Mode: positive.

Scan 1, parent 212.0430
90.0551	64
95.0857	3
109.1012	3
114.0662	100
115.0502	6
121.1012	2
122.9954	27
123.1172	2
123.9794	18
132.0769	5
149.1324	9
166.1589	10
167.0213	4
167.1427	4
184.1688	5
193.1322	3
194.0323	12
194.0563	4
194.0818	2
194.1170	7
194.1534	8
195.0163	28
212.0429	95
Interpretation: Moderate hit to Phosphocreatine, CN(CC(=O)O)C(=N)NP(=O)(O)O; C4H10N3O5P as [M+H]+. The formula is firmer than the structure. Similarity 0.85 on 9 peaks. Elutes at 3.7 min.
Annotated peaks: m/z 212.0429 precursor; m/z 195.0163 C4H8N2O5P+ (loss of NH3); m/z 194.0323 C4H9N3O4P+ (loss of H2O); m/z 167.0213 C3H8N2O4P+ (loss of CH3NO); m/z 132.0769 C4H10N3O2+ (loss of HPO3); m/z 123.9794 CH3NO4P+ (loss of C3H8N2O); m/z 115.0502 C4H7N2O2+ (loss of H4NO3P); m/z 114.0662 C4H8N3O+ (loss of H3PO4); m/z 90.0551 C3H8NO2+ (loss of CH3N2O3P)

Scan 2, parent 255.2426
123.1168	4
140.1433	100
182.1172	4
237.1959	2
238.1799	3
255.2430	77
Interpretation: Ion formula C15H31N2O+; adduct and structure open. Confidence 0.99. Elutes at 3.8 min.
Annotated peaks: m/z 255.2430 precursor; m/z 140.1433 C9H18N+ (loss of C6H13NO); m/z 123.1168 C9H15+ (loss of C6H16N2O)

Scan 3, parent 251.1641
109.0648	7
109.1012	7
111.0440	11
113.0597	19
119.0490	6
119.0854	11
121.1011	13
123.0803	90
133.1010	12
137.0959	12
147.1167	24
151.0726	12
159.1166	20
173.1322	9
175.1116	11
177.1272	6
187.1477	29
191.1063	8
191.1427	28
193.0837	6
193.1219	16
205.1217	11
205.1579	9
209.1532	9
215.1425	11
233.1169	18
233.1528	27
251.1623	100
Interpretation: Ion formula C15H23O3+; adduct and structure open. Confidence 1.00. Elutes at 5.0 min.
Annotated peaks: m/z 251.1623 precursor; m/z 233.1528 C15H21O2+ (loss of H2O); m/z 215.1425 C15H19O+ (loss of 2 H2O); m/z 209.1532 C13H21O2+ (loss of C2H2O); m/z 205.1579 C14H21O+ (loss of CH2O2); m/z 205.1217 C13H17O2+ (loss of C2H6O); m/z 193.1219 C12H17O2+ (loss of C3H6O); m/z 191.1427 C13H19O+ (loss of C2H4O2); m/z 191.1063 C12H15O2+ (loss of C3H8O); m/z 187.1477 C14H19+ (loss of CH2O2 + H2O); m/z 177.1272 C12H17O+ (loss of C3H6O2); m/z 175.1116 C12H15O+ (loss of C3H8O2); m/z 173.1322 C13H17+ (loss of C2H6O3); m/z 159.1166 C12H15+ (loss of C3H8O3); m/z 147.1167 C11H15+ (loss of C4H8O3); m/z 137.0959 C9H13O+ (loss of C6H10O2); m/z 133.1010 C10H13+ (loss of C5H10O3); m/z 123.0803 C8H11O+ (loss of C7H12O2); m/z 121.1011 C9H13+ (loss of C6H10O3); m/z 119.0854 C9H11+ (loss of C6H12O3); m/z 119.0490 C8H7O+ (loss of C7H16O2); m/z 113.0597 C6H9O2+ (loss of C9H14O); m/z 111.0440 C6H7O2+ (loss of C9H16O); m/z 109.1012 C8H13+ (loss of C7H10O3); m/z 109.0648 C7H9O+ (loss of C8H14O2)

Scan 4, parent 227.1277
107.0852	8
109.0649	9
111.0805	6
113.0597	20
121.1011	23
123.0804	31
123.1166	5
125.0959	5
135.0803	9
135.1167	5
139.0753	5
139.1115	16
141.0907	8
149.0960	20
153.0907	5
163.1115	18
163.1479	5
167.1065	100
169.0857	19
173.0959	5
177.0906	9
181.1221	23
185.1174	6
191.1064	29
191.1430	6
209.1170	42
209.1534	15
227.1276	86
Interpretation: C12H19O4+; most likely C12H18O4 as [M+H]+. No structure assigned. Confidence 0.75. Elutes at 4.9 min.
Annotated peaks: m/z 227.1276 precursor; m/z 209.1170 C12H17O3+ (loss of H2O); m/z 191.1064 C12H15O2+ (loss of 2 H2O); m/z 185.1174 C10H17O3+ (loss of C2H2O); m/z 181.1221 C11H17O2+ (loss of CH2O2); m/z 177.0906 C11H13O2+ (loss of CH6O2); m/z 173.0959 C12H13O+ (loss of 3 H2O); m/z 169.0857 C9H13O3+ (loss of C3H6O); m/z 167.1065 C10H15O2+ (loss of C2H4O2); m/z 163.1115 C11H15O+ (loss of CH2O2 + H2O); m/z 153.0907 C9H13O2+ (loss of C3H6O2); m/z 149.0960 C10H13O+ (loss of C2H6O3); m/z 141.0907 C8H13O2+ (loss of C4H6O2); m/z 139.1115 C9H15O+ (loss of C3H4O3); m/z 139.0753 C8H11O2+ (loss of C4H8O2); m/z 135.1167 C10H15+ (loss of C2H4O4); m/z 135.0803 C9H11O+ (loss of C3H8O3); m/z 125.0959 C8H13O+ (loss of C4H6O3); m/z 123.1166 C9H15+ (loss of C3H4O4); m/z 123.0804 C8H11O+ (loss of C4H8O3); m/z 121.1011 C9H13+ (loss of C3H6O4); m/z 113.0597 C6H9O2+ (loss of C6H10O2); m/z 111.0805 C7H11O+ (loss of C5H8O3); m/z 109.0649 C7H9O+ (loss of C5H10O3); m/z 107.0852 C8H11+ (loss of C4H8O4)

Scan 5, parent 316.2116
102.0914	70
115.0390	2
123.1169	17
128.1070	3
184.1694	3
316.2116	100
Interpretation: C16H30NO5+; most likely C16H29NO5 as [M+H]+. No structure assigned. Confidence 0.91. Elutes at 4.7 min.
Annotated peaks: m/z 316.2116 precursor; m/z 123.1169 C9H15+ (loss of C7H15NO5); m/z 102.0914 C5H12NO+
Structure candidates for C16H29NO5 [M+H]+, most likely first: 0.11 COC(=O)CCC(=O)OCCN1C(C)(C)CC(O)CC1(C)C; 0.03 CC1(C)CC(OC(=O)CCCC(=O)O)CC(C)(C)N1CCO (in silico); 0.03 COC(=O)CCC(=O)OC1CC(C)(C)N(CCO)C(C)(C)C1 (in silico); 0.83 other

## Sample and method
Species: Homo sapiens
Mass spectrometer: LTQ Orbitrap Velos
Preparation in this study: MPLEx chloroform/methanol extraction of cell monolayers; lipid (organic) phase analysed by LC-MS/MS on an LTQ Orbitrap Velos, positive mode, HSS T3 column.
Material: primary human airway epithelial cells
Method: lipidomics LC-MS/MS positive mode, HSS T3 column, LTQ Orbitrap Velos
Time: 36 h
Treatment: mock infection
Data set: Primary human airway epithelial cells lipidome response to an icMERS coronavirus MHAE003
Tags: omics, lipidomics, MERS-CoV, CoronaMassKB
